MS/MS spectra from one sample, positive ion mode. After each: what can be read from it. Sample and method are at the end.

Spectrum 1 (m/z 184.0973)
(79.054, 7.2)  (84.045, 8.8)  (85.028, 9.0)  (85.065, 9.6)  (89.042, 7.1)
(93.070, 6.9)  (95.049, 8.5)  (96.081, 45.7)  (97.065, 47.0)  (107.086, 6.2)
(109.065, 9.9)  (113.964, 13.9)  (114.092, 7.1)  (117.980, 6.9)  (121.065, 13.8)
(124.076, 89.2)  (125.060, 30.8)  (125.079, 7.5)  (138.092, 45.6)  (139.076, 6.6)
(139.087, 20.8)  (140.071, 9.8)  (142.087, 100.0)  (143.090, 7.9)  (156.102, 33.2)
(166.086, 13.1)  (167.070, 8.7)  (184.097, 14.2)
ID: The ion is C9H14NO3+. Retention 0.6 min.
Peak assignments: 184.097 precursor | 167.070 C9H11O3+ (NH3 lost) | 166.086 C9H12NO2+ (H2O lost) | 156.102 C8H14NO2+ (CO lost) | 142.087 C7H12NO2+ (C2H2O lost) | 140.071 C7H10NO2+ (C2H4O lost) | 139.076 C8H11O2+ (CH3NO lost) | 138.092 C8H12NO+ (CH2O2 lost) | 125.060 C7H9O2+ (C2H5NO lost) | 124.076 C7H10NO+ (C2H4O2 lost) | 121.065 C8H9O+ (CH5NO2 lost) | 114.092 C6H12NO+ (C3H2O2 lost) | 109.065 C7H9O+ (C2H5NO2 lost) | 107.086 C8H11+ (CH3NO3 lost) | 97.065 C6H9O+ (C3H5NO2 lost) | 96.081 C6H10N+ (C3H4O3 lost) | 95.049 C6H7O+ (C3H7NO2 lost) | 93.070 C7H9+ (C2H5NO3 lost) | 85.065 C5H9O+ (C4H5NO2 lost) | 85.028 C4H5O2+ (C5H9NO lost) | 84.045 C4H6NO+ | 79.054 C6H7+

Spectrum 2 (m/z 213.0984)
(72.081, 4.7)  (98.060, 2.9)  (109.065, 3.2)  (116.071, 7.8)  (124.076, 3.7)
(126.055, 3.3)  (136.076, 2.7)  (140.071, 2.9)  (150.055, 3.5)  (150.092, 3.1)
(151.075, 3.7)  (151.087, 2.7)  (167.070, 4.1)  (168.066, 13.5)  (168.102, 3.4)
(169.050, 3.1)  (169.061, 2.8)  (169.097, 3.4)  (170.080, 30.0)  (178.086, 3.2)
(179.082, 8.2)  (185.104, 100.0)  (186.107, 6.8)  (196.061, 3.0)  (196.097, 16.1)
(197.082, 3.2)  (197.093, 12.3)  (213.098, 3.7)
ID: Likely formula C8H12N4O3 ([M+H]+, ion C8H13N4O3+). Retention 0.6 min.
Chance of each structure for C8H12N4O3 [M+H]+: CN(C=O)c1c(N)n(C)c(=O)n(C)c1=O, p=48% | something else, p=52%
Peak assignments: 213.098 precursor | 185.104 C7H13N4O2+ (CO lost) | 170.080 C6H10N4O2+• | 116.071 C5H10NO2+ (C3H3N3O lost) | 72.081 C4H10N+

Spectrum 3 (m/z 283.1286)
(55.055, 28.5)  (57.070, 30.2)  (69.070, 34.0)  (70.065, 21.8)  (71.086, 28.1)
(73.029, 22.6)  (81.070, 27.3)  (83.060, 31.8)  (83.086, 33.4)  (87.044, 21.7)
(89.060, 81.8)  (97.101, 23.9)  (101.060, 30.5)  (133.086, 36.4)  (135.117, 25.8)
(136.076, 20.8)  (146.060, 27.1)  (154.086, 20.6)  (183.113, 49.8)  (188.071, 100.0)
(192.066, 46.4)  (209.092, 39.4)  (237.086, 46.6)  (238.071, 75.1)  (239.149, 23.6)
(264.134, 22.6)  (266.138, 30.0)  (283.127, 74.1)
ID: Tentative composition C13H19N2O5+. Retention 0.7 min.
Peak assignments: 283.127 precursor | 238.071 C11H12NO5+ (C2H7N lost) | 237.086 C11H13N2O4+ (C2H6O lost) | 209.092 C10H13N2O3+ (C3H6O2 lost) | 192.066 C10H10NO3+ (C3H9NO2 lost) | 188.071 C11H10NO2+ (C2H9NO3 lost) | 183.113 C9H15N2O2+ | 154.086 C8H12NO2+ | 146.060 C9H8NO+ | 136.076 C8H10NO+ | 135.117 C10H15+ | 133.086 C6H13O3+ | 101.060 C5H9O2+ | 97.101 C7H13+ | 89.060 C4H9O2+ | 87.044 C4H7O2+ | 83.086 C6H11+ | 83.060 C4H7N2+ | 81.070 C6H9+ | 73.029 C3H5O2+ | 71.086 C5H11+ | 70.065 C4H8N+ | 69.070 C5H9+ | 57.070 C4H9+ | 55.055 C4H7+

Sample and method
Sample origin: Homo sapiens
MS platform: Q Exactive
Study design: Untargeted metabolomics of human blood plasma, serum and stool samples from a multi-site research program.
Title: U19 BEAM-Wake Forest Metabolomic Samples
